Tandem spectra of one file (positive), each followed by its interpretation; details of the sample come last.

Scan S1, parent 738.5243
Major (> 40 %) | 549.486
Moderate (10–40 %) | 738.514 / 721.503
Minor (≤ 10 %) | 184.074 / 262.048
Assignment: Fragments are those of a phosphatidylglycerol (or its isomer BMP). Mass fits PG 32:1, C38H73O10P, as [M+NH4]+. Eluted at 5.2 min.
Peak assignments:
- m/z 549.486 C35H65O4+
- m/z 721.503 C38H74O10P+ (NH3 lost)

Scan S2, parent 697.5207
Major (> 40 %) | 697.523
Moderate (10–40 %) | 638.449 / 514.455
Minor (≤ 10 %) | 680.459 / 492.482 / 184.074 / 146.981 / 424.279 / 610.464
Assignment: [M+Na]+ of SM 32:1;O2, C37H75N2O6P. Eluted at 5.3 min.
Peak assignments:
- m/z 638.449 C34H66NNaO6P+ (C3H9N lost)
- m/z 697.523 C37H75N2NaO6P+ precursor

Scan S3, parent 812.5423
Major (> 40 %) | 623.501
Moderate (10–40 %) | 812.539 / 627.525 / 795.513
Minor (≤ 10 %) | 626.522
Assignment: phosphatidylglycerol (or its isomer BMP); PG 38:6; C44H75O10P; [M+NH4]+. Eluted at 5.3 min.
Peak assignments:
- m/z 795.513 C44H76O10P+ (NH3 lost)
- m/z 812.539 C44H79NO10P+ precursor

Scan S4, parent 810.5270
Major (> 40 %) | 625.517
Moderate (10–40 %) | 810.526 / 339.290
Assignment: Lipid: PS 38:5 (C44H76NO10P, [M+H]+). Eluted at 5.4 min.
Peak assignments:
- m/z 339.290 C21H39O3+
- m/z 810.526 C44H77NO10P+ precursor

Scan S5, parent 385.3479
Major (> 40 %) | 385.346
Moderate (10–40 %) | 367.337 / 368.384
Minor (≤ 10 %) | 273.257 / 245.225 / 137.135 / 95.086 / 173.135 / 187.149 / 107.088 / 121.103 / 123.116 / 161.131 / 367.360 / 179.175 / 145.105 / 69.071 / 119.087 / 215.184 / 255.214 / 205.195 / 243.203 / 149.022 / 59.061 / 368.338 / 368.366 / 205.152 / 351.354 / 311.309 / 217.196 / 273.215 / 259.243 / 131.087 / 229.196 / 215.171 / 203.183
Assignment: Ion formula C27H45O+; adduct and structure open. Class: Steroids and steroid derivatives. Eluted at 5.4 min.
Peak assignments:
- m/z 69.071 C5H9+
- m/z 95.086 C7H11+
- m/z 123.116 C9H15+
- m/z 131.087 C10H11+
- m/z 187.149 C14H19+
- m/z 205.195 C15H25+
- m/z 217.196 C16H25+
- m/z 229.196 C17H25+
- m/z 245.225 C18H29+
- m/z 259.243 C19H31+
- m/z 273.257 C20H33+
- m/z 367.337 C27H43+ (H2O lost)
- m/z 385.346 C27H45O+ precursor

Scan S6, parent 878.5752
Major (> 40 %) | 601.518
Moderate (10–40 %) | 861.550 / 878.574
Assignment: C45H85NO13P+; most likely C45H81O13P as [M+NH4]+. No structure assigned. Class: Glycerophospholipids. Eluted at 5.4 min.
Peak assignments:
- m/z 601.518 C39H69O4+
- m/z 861.550 C45H82O13P+ (NH3 lost)
- m/z 878.574 C45H85NO13P+ precursor

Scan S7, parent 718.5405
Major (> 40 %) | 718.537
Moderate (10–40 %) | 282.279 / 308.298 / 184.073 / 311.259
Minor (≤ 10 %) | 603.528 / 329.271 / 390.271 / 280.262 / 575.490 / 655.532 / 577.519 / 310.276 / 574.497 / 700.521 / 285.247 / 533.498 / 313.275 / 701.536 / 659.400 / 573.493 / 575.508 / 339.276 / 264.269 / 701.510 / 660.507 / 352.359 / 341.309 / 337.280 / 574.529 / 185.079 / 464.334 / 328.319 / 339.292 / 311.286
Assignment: Tentative composition C39H77NO8P+. Eluted at 5.4 min.
Peak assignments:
- m/z 184.073 C5H15NO4P+
- m/z 264.269 C18H34N+
- m/z 280.262 C18H34NO+
- m/z 282.279 C18H36NO+
- m/z 285.247 C20H31N+•
- m/z 310.276 C19H36NO2+
- m/z 311.259 C19H35O3+
- m/z 313.275 C19H37O3+
- m/z 352.359 C23H46NO+
- m/z 573.493 C37H65O4+
- m/z 574.497 C33H69NO4P+
- m/z 575.508 C37H67O4+
- m/z 577.519 C37H69O4+
- m/z 701.510 C39H74O8P+ (NH3 lost)
- m/z 718.537 C39H77NO8P+ precursor

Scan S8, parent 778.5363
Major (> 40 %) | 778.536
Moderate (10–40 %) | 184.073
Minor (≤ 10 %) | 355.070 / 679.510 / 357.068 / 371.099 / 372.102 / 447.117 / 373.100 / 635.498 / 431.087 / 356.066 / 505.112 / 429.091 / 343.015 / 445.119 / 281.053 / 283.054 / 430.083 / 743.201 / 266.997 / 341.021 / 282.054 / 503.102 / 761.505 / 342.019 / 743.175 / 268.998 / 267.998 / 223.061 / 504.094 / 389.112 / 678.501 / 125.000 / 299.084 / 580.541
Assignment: Lipid: PC 36:6 (C44H76NO8P, [M+H]+). Eluted at 5.5 min.
Peak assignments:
- m/z 184.073 C5H15NO4P+
- m/z 679.510 C40H72O6P+ (C4H5NO2 lost)
- m/z 778.536 C44H77NO8P+ precursor

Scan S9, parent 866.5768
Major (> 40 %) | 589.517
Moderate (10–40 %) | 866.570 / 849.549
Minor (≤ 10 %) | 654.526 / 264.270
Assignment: Fragments are those of a phosphatidylinositol. Mass fits PI 35:2, C44H81O13P, as [M+NH4]+. Eluted at 5.5 min.
Peak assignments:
- m/z 589.517 C38H69O4+
- m/z 849.549 C44H82O13P+ (NH3 lost)
- m/z 866.570 C44H85NO13P+ precursor

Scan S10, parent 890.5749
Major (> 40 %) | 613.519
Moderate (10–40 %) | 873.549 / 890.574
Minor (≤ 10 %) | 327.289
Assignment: Level 3: PI 37:4 | C46H81O13P | [M+NH4]+. Eluted at 5.6 min.
Peak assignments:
- m/z 327.289 C20H39O3+
- m/z 613.519 C40H69O4+
- m/z 873.549 C46H82O13P+ (NH3 lost)
- m/z 890.574 C46H85NO13P+ precursor

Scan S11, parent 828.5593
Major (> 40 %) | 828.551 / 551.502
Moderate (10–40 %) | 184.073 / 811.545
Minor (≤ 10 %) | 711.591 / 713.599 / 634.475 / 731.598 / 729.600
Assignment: Precursor ion composition C41H83NO13P+; no structure assigned. Eluted at 5.6 min.
Peak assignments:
- m/z 184.073 C5H15NO4P+
- m/z 551.502 C35H67O4+

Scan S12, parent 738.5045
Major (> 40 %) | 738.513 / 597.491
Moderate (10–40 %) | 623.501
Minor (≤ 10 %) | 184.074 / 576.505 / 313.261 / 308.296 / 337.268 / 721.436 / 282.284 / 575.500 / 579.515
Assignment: Ion formula C41H73NO8P+; adduct and structure open. Class: Glycerophospholipids. Eluted at 5.7 min.
Peak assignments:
- m/z 184.074 C5H15NO4P+
- m/z 308.296 C20H38NO+
- m/z 597.491 C39H65O4+
- m/z 623.501 C37H70NO4P+•
- m/z 738.513 C41H73NO8P+ precursor

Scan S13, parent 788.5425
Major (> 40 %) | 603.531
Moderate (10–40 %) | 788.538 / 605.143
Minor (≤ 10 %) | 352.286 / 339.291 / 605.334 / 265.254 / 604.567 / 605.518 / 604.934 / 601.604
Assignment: PS 36:2, C42H78NO10P, [M+H]+; phosphatidylserine by its class-specific fragments. Eluted at 5.8 min.
Peak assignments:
- m/z 265.254 C18H33O+
- m/z 339.291 C21H39O3+
- m/z 352.286 C21H38NO3+
- m/z 604.567 C39H74NO3+
- m/z 788.538 C42H79NO10P+ precursor

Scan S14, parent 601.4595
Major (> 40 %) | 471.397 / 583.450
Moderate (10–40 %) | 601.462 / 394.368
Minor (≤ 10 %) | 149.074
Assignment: C33H65N2O5S+; most likely C33H64N2O5S as [M+H]+. No structure assigned. Class: Fatty Acyls. Eluted at 5.9 min.
Peak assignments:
- m/z 149.074 C5H13N2OS+
- m/z 394.368 C25H48NO2+
- m/z 583.450 C33H63N2O4S+ (H2O lost)
- m/z 601.462 C33H65N2O5S+ precursor
Ranked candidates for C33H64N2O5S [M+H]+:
- CCCCCCCCCCCCCCCCCCCCCC(=O)SCCNC(=O)CCNC(=O)C(O)C(C)(C)CO (in silico) (0.19)
- not listed (0.81)

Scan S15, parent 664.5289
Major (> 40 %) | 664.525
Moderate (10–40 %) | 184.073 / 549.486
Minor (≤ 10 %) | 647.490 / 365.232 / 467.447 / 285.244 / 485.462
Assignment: ether phosphatidylcholine; PC O-28:0; C36H74NO7P; [M+H]+. Sum composition; the individual chains are not resolved. Eluted at 6.0 min.
Peak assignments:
- m/z 184.073 C5H15NO4P+
- m/z 285.244 C17H33O3+
- m/z 467.447 C30H59O3+
- m/z 549.486 C35H65O4+
- m/z 664.525 C36H75NO7P+ precursor

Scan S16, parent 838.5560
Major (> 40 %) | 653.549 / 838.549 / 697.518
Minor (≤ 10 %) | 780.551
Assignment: Level 3: PS 40:5 | C46H80NO10P | [M+H]+. Eluted at 6.0 min.
Peak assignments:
- m/z 697.518 C40H74O7P+

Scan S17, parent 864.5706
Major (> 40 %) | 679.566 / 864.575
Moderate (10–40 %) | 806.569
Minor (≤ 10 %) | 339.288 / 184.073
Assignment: PS 42:6, C48H82NO10P, [M+H]+; phosphatidylserine by its class-specific fragments. Only the total of carbons and double bonds is known. Eluted at 6.0 min.
Peak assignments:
- m/z 806.569 C46H81NO8P+ (C2H2O2 lost)
- m/z 864.575 C48H83NO10P+ precursor

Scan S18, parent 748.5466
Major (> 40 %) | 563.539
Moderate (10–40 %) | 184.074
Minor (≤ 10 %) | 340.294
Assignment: C40H79NO9P+; most likely C40H78NO9P as [M+H]+. No structure assigned. Class: Glycerophospholipids. Eluted at 6.1 min.
Peak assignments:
- m/z 184.074 C5H15NO4P+
- m/z 563.539 C37H71O3+

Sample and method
Organism: Mus musculus
Run details: time: 36 weeks of age; strain: BKS (C57BLKS/J); treatment: control diet; method: QTOF positive mode; genotype: wild type; material: sciatic nerve
Project: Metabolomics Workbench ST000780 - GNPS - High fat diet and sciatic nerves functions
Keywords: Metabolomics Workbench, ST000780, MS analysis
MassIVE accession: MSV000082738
